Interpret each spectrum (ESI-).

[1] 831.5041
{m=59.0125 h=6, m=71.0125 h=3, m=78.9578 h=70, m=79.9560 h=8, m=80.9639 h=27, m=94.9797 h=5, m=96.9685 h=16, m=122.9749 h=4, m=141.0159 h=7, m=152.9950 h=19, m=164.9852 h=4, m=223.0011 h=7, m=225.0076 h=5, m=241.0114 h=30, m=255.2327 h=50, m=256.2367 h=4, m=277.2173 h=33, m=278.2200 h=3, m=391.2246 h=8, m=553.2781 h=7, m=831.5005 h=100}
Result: Level 3: PI 16:0_18:3 | C43H77O13P | [M-H]-. Energy setting: 27.5.
Peaks:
- 223.0011 = C6H8O7P-
- 241.0114 = C6H10O8P-
- 255.2327 = C16H31O2-
- 277.2173 = C18H29O2-
- 553.2781 = C25H46O11P-
- 831.5005 = C43H76O13P- (precursor)

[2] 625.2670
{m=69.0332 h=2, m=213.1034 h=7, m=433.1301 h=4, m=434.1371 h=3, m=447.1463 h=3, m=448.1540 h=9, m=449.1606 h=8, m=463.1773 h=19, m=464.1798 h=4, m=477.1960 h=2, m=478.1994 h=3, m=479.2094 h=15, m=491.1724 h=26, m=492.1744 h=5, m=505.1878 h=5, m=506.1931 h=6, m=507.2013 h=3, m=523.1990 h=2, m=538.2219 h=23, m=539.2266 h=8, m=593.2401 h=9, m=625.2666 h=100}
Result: Likely formula C35H38N4O7 ([M-H]-, ion C35H37N4O7-). Estimated probability 0.94. Energy setting: 27.5.
Peaks:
- 213.1034 = C13H13N2O-
- 434.1371 = C23H20N3O6-
- 449.1606 = C26H25O7-
- 478.1994 = C26H28N3O6-
- 479.2094 = C29H27N4O3-
- 491.1724 = C29H23N4O4-
- 505.1878 = C30H25N4O4-
- 506.1931 = C27H28N3O7-
- 507.2013 = C27H29N3O7-•
- 523.1990 = C30H27N4O5-
- 538.2219 = C31H30N4O5-•
- 593.2401 = C34H33N4O6- loss of CH4O
- 625.2666 = C35H37N4O7- (precursor)

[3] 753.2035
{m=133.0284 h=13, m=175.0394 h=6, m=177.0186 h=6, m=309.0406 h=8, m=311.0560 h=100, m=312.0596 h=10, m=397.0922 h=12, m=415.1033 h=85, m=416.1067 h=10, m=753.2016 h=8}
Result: Likely formula C37H38O17 ([M-H]-, ion C37H37O17-). Likely class: Flavonoids. Estimated probability 0.99. Energy setting: 27.5.
Peaks:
- 175.0394 = C10H7O3-
- 177.0186 = C9H5O4-
- 309.0406 = C17H9O6-
- 311.0560 = C17H11O6-
- 397.0922 = C21H17O8-
- 415.1033 = C21H19O9-
- 753.2016 = C37H37O17- (precursor)
Ranked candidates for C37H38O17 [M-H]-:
- COc1cc(C=CC(=O)OCC2OC(Oc3cc4oc(-c5ccc(O)c(O)c5)cc(=O)c4c(O)c3C3CC(O)C(O)C(C)O3)C(O)C(O)C2O)ccc1O (in silico) (13%)
- other (87%)

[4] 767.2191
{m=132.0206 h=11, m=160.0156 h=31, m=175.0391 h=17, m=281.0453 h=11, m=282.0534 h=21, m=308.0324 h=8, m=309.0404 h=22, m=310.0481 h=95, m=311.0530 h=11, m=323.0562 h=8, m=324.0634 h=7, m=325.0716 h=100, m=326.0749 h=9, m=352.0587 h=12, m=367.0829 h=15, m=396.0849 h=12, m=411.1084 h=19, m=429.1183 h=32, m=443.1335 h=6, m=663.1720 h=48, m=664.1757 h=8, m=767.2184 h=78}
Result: Likely formula C38H40O17 ([M-H]-, ion C38H39O17-). Estimated probability 0.99. Energy setting: 27.5.
Peaks:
- 281.0453 = C16H9O5-
- 282.0534 = C16H10O5-•
- 309.0404 = C17H9O6-
- 310.0481 = C17H10O6-•
- 323.0562 = C18H11O6-
- 325.0716 = C18H13O6-
- 352.0587 = C19H12O7-•
- 367.0829 = C20H15O7-
- 396.0849 = C21H16O8-•
- 411.1084 = C22H19O8-
- 429.1183 = C22H21O9-
- 663.1720 = C34H31O14-
- 767.2184 = C38H39O17- (precursor)

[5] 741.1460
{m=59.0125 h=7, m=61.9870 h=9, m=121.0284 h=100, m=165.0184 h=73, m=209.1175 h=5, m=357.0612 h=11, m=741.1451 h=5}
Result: Unknown. Energy setting: 27.5.

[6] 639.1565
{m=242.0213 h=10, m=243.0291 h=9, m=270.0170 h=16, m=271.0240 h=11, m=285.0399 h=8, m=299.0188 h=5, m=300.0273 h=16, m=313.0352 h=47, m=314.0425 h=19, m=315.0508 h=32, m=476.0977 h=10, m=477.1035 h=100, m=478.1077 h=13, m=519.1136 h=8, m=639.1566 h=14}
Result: Likely formula C28H32O17 ([M-H]-, ion C28H31O17-). Likely class: Flavonoids. Estimated probability 0.99. Energy setting: 27.5.
Peaks:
- 285.0399 = C15H9O6-
- 300.0273 = C15H8O7-•
- 313.0352 = C16H9O7-
- 315.0508 = C16H11O7-
- 477.1035 = C22H21O12-
- 519.1136 = C24H23O13-
- 639.1566 = C28H31O17- (precursor)

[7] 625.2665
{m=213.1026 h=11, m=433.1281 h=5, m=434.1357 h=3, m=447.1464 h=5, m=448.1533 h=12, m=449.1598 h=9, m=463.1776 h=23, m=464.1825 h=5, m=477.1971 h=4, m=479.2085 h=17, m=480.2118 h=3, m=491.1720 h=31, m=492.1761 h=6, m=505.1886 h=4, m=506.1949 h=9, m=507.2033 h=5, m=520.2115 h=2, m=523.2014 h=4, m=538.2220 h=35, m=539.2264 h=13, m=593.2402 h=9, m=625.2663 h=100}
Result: Likely formula C35H38N4O7 ([M-H]-, ion C35H37N4O7-). Estimated probability 0.94. Energy setting: 27.5.
Peaks:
- 433.1281 = C23H19N3O6-•
- 434.1357 = C23H20N3O6-
- 477.1971 = C34H25N2O-
- 491.1720 = C29H23N4O4-
- 505.1886 = C30H25N4O4-
- 506.1949 = C27H28N3O7-
- 507.2033 = C30H27N4O4-
- 523.2014 = C32H29NO6-•
- 538.2220 = C31H30N4O5-•
- 593.2402 = C34H33N4O6- loss of CH4O
- 625.2663 = C35H37N4O7- (precursor)

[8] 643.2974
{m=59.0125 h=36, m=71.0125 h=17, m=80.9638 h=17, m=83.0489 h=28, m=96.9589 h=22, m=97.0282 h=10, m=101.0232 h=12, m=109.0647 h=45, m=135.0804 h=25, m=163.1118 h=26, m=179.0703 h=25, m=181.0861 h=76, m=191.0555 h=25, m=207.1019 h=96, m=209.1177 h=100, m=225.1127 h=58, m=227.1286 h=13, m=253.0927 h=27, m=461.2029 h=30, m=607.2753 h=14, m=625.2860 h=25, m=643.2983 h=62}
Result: Ion C31H38F3N8O4-; neutral C31H39F3N8O4, RDBE 15; structure open. Energy setting: 27.5.
Peaks:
- 109.0647 = C5H7N3-•
- 191.0555 = C6H6F3N4-
- 253.0927 = C8H12F3N4O2-
- 607.2753 = C31H34F3N8O2- loss of 2 H2O
- 625.2860 = C31H36F3N8O3- loss of H2O
- 643.2983 = C31H38F3N8O4- (precursor)

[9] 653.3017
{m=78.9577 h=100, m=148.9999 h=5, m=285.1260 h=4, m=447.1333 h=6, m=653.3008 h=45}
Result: Unassigned. Energy setting: 27.5.

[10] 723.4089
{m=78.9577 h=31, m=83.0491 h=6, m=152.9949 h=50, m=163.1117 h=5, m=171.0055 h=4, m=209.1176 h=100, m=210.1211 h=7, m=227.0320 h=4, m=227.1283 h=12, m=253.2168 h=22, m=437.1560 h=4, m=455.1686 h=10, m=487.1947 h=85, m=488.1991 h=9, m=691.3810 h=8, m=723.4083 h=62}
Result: Likely formula C35H65O13P ([M-H]-, ion C35H64O13P-). Likely class: Glycerophospholipids. Estimated probability 0.97. Energy setting: 27.5.
Peaks:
- 209.1176 = C12H17O3-
- 227.0320 = C6H12O7P-
- 227.1283 = C12H19O4-
- 253.2168 = C16H29O2-
- 455.1686 = C18H32O11P-
- 487.1947 = C19H36O12P-
- 723.4083 = C35H64O13P- (precursor)

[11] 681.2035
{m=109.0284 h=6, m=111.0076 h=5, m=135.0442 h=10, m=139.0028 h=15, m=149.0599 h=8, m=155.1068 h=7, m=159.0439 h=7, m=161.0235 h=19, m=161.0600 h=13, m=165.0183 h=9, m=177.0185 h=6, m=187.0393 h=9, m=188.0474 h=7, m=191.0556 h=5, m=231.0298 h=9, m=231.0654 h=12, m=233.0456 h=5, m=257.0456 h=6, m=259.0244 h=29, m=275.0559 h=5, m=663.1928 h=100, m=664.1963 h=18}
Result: Ion C31H28F3N8O7-; neutral C31H29F3N8O7, RDBE 20; structure open. Energy setting: 27.5.
Peaks:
- 663.1928 = C31H26F3N8O6- loss of H2O

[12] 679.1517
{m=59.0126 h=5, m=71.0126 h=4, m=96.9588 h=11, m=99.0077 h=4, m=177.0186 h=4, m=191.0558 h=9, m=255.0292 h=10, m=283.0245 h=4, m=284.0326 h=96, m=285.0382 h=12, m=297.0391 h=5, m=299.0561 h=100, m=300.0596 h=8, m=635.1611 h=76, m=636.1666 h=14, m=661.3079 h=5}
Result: Likely formula C30H32O18 ([M-H]-, ion C30H31O18-). Estimated probability 0.97. Energy setting: 27.5.
Peaks:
- 177.0186 = C9H5O4-
- 191.0558 = C7H11O6-
- 284.0326 = C15H8O6-•
- 299.0561 = C16H11O6-
- 635.1611 = C29H31O16- loss of CO2

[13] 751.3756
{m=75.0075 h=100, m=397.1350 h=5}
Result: No annotation. Energy setting: 27.5.

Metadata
Species named by the depositors: Oenanthe javanica
Mass spectrometer: Q Exactive
Project: Reference metabolome of Oenanthe javanica, several tissues, redundant spectra removed
